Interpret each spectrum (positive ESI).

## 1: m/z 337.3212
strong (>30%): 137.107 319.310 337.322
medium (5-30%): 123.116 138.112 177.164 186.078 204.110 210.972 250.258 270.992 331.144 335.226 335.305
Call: Ion formula C21H41N2O+; adduct and structure open. (p = 0.95). RT 448 s.
Peaks: m/z 123.116 C9H15+ | m/z 137.107 C8H13N2+ | m/z 177.164 C13H21+ | m/z 319.310 C21H39N2+ (H2O lost) | m/z 337.322 precursor

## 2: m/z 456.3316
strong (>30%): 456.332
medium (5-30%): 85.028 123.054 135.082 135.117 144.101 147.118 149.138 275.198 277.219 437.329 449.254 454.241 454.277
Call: Level 3: CAR 18:2;O2 | C25H45NO6 | [M+H]+. RT 358 s.
Peaks: m/z 85.028 C4H5O2+ | m/z 135.117 C10H15+ | m/z 144.101 C7H14NO2+ | m/z 456.332 precursor

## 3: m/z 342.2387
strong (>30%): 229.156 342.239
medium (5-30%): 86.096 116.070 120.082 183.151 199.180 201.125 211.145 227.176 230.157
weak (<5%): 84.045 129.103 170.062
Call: diprotin A, CCC(C)C(N)C(=O)N1CCCC1C(=O)NC(C(=O)O)C(C)CC or a close isomer (C17H31N3O4, [M+H]+). Class: Carboxylic acids and derivatives. (p = 0.90). RT 153 s.
Ranked candidates for C17H31N3O4 [M+H]+: diprotin A, CCC(C)C(N)C(=O)N1CCCC1C(=O)NC(C(=O)O)C(C)CC (0.31) | Leu-Pro-Ile, CCC(C)C(NC(=O)C1CCCN1C(=O)C(N)CC(C)C)C(=O)O (0.06) | Ile-Pro-Leu, CCC(C)C(N)C(=O)N1CCCC1C(=O)NC(CC(C)C)C(=O)O (0.04) | Leu-Pro-Leu, CC(C)CC(N)C(=O)N1CCCC1C(=O)NC(CC(C)C)C(=O)O (0.03) | other (0.56)
Peaks: m/z 84.045 C4H6NO+ | m/z 86.096 C5H12N+ | m/z 116.070 C5H10NO2+ | m/z 199.180 C11H23N2O+ | m/z 211.145 C11H19N2O2+ | m/z 227.176 C12H23N2O2+ | m/z 229.156 C14H19N3+• | m/z 342.239 precursor

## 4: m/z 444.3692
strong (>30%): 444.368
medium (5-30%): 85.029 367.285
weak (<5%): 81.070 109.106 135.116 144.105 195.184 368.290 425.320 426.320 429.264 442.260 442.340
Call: Ion formula C25H50NO5+; adduct and structure open. Class: Fatty Acyls. (p = 0.94). RT 393 s.
Peaks: m/z 81.070 C6H9+ | m/z 85.029 C4H5O2+ | m/z 135.116 C10H15+ | m/z 367.285 C22H39O4+ (C3H11NO lost) | m/z 444.368 precursor

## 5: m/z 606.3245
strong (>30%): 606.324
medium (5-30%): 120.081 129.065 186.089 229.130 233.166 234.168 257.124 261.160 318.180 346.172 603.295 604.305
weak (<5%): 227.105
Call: Ion C28H44N7O8+, likely [M+H]+ of C28H43N7O8; structure open. Class: Polypeptides. (p = 0.94). RT 141 s.
Peaks: m/z 120.081 C8H10N+ | m/z 129.065 C5H9N2O2+ | m/z 227.105 C11H11N6+ | m/z 261.160 C15H21N2O2+ | m/z 346.172 C13H24N5O6+ | m/z 606.324 precursor

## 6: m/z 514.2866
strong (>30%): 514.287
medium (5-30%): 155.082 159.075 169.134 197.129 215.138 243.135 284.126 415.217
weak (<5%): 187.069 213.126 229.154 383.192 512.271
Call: Ion C23H40N5O8+, likely [M+H]+ of C23H39N5O8; structure open. (p = 0.92). RT 137 s.
Peaks: m/z 155.082 C7H11N2O2+ | m/z 187.069 C5H9N5O3+• | m/z 197.129 C10H17N2O2+ | m/z 213.126 C15H17O+ | m/z 215.138 C10H19N2O3+ | m/z 229.154 C11H21N2O3+ | m/z 284.126 C14H20O6+• | m/z 383.192 C17H27N4O6+ | m/z 415.217 C18H31N4O7+ (C5H9NO lost) | m/z 514.287 precursor

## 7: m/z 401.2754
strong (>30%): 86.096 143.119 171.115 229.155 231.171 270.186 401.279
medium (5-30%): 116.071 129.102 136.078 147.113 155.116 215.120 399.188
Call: Ion C19H37N4O5+, likely [M+H]+ of C19H36N4O5; structure open. (p = 0.95). RT 178 s.
Peaks: m/z 86.096 C5H12N+ | m/z 116.071 C5H10NO2+ | m/z 129.102 C6H13N2O+ | m/z 147.113 C6H15N2O2+ | m/z 229.155 C11H21N2O3+ | m/z 231.171 C11H23N2O3+ | m/z 270.186 C18H24NO+ | m/z 401.279 precursor

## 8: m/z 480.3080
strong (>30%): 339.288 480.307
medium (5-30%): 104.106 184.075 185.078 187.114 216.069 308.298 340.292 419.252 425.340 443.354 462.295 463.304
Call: Ion formula C23H47NO7P+; adduct and structure open. Class: Glycerophospholipids. (p = 0.99). RT 462 s.
Peaks: m/z 104.106 C5H14NO+ | m/z 184.075 C12H10NO+ | m/z 339.288 C21H39O3+ | m/z 480.307 precursor

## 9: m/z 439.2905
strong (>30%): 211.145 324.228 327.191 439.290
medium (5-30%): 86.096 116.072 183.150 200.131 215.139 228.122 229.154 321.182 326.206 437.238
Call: Ion C22H39N4O5+, likely [M+H]+ of C22H38N4O5; structure open. (p = 0.94). RT 200 s.
Ranked candidates for C22H38N4O5 [M+H]+: CCC(C)C(N)C(=O)N1CCCC1C(=O)NC(CC(C)C)C(=O)N1CCCC1C(=O)O (in silico) (0.05) | CC(C)CC(N)C(=O)N1CCCC1C(=O)NC(CC(C)C)C(=O)N1CCCC1C(=O)O (in silico) (0.04) | CCC(C)C(NC(=O)C1CCCN1C(=O)C(N)CC(C)C)C(=O)N1CCCC1C(=O)O (in silico) (0.03) | other (0.88)
Peaks: m/z 86.096 C5H12N+ | m/z 200.131 C13H16N2+• | m/z 211.145 C11H19N2O2+ | m/z 215.139 C10H19N2O3+ | m/z 228.122 C11H18NO4+ | m/z 229.154 C11H21N2O3+ | m/z 321.182 C17H25N2O4+ | m/z 324.228 C17H30N3O3+ | m/z 326.206 C16H28N3O4+ | m/z 327.191 C16H27N2O5+ | m/z 439.290 precursor

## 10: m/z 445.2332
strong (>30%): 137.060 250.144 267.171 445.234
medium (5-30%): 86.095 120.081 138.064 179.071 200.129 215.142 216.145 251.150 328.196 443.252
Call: Ion C24H33N2O6+, likely [M+H]+ of C24H32N2O6; structure open. (p = 0.93). RT 200 s.
Ranked candidates for C24H32N2O6 [M+H]+: JBIR-94, COc1cc(CCC(=O)NCCCCNC(=O)CCc2ccc(O)c(OC)c2)ccc1O (0.44) | COc1ccc(CCC(=O)NCCCCNC(=O)CCc2ccc(OC)c(O)c2)cc1O (in silico) (0.05) | other (0.51)
Peaks: m/z 86.095 C5H12N+ | m/z 120.081 C8H10N+ | m/z 137.060 C8H9O2+ | m/z 179.071 C10H11O3+ | m/z 250.144 C14H20NO3+ | m/z 267.171 C14H23N2O3+ | m/z 445.234 precursor

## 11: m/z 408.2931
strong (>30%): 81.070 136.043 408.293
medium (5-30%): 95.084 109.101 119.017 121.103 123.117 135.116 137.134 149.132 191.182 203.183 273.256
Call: Ion C24H42NO2S+, likely [M+H]+ of C24H41NO2S; structure open. Class: Prenol lipids. (p = 0.95). RT 489 s.
Ranked candidates for C24H41NO2S [M+H]+: COC(=O)C(N)CSCC=C(C)CCC=C(C)CCC=C(C)CCC=C(C)C (0.33) | COC(=O)C(CS)NCC=C(C)CCC=C(C)CCC=C(C)CCC=C(C)C (0.05) | COC(=O)C(N)CSC(C=C(C)CCC=C(C)C)CC=C(C)CCC=C(C)C (0.03) | other (0.59)
Peaks: m/z 81.070 C6H9+ | m/z 109.101 C8H13+ | m/z 123.117 C9H15+ | m/z 135.116 C10H15+ | m/z 136.043 C4H10NO2S+ | m/z 149.132 C11H17+ | m/z 203.183 C12H27S+ | m/z 408.293 precursor

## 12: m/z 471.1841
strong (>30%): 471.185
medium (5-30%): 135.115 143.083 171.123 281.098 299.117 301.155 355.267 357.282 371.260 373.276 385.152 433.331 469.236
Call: Not annotated. RT 276 s.

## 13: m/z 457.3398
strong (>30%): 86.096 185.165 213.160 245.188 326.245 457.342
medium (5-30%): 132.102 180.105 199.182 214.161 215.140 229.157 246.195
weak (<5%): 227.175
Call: Ion C23H45N4O5+, likely [M+H]+ of C23H44N4O5; structure open. (p = 0.95). RT 210 s.
Peaks: m/z 86.096 C5H12N+ | m/z 132.102 C6H14NO2+ | m/z 185.165 C10H21N2O+ | m/z 213.160 C11H21N2O2+ | m/z 227.175 C12H23N2O2+ | m/z 245.188 C15H23N3+• | m/z 457.342 precursor

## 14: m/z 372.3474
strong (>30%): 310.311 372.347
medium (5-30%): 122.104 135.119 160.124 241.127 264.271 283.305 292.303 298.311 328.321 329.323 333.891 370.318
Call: Ion formula C22H46NO3+; adduct and structure open. (p = 0.93). RT 494 s.
Peaks: m/z 160.124 C12H16+• | m/z 298.311 C19H40NO+ (C3H6O2 lost) | m/z 310.311 C20H40NO+ (C2H6O2 lost) | m/z 328.321 C20H42NO2+ (C2H4O lost) | m/z 372.347 precursor

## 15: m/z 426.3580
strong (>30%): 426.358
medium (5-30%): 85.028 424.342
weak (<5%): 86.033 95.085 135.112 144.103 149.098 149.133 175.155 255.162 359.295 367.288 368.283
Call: Ion formula C25H48NO4+; adduct and structure open. Class: Fatty Acyls. (p = 0.99). RT 491 s.
Peaks: m/z 85.028 C4H5O2+ | m/z 149.133 C11H17+ | m/z 426.358 precursor

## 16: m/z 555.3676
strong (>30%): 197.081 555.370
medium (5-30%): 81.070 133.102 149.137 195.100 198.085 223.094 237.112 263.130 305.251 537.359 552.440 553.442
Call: Ion formula C34H51O6+; adduct and structure open. (p = 0.94). RT 659 s.
Peaks: m/z 81.070 C6H9+ | m/z 133.102 C10H13+ | m/z 195.100 C11H15O3+ | m/z 197.081 C10H13O4+ | m/z 237.112 C13H17O4+ | m/z 537.359 C34H49O5+ (H2O lost) | m/z 555.370 precursor

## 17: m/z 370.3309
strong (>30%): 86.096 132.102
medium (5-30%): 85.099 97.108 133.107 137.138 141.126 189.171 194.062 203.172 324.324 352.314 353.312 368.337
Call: Ion formula C22H44NO3+; adduct and structure open. (p = 0.99). RT 615 s.
Peaks: m/z 86.096 C5H12N+ | m/z 132.102 C6H14NO2+ | m/z 324.324 C21H42NO+ (CH2O2 lost)

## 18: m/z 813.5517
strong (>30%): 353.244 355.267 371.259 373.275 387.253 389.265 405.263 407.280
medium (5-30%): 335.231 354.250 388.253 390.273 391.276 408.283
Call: Ion formula C48H77O10+; adduct and structure open. Another ion of the same compound would help confirm this. (p = 0.91). RT 287 s.
Peaks: m/z 371.259 C24H35O3+ | m/z 373.275 C24H37O3+ | m/z 387.253 C24H35O4+ | m/z 405.263 C24H37O5+ | m/z 407.280 C24H39O5+

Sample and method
Source: Mus musculus
Mass spectrometer: maXis
Preparation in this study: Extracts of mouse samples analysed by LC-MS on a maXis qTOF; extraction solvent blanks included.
Genotype: Cd8a knockout
Model: STAM
Study: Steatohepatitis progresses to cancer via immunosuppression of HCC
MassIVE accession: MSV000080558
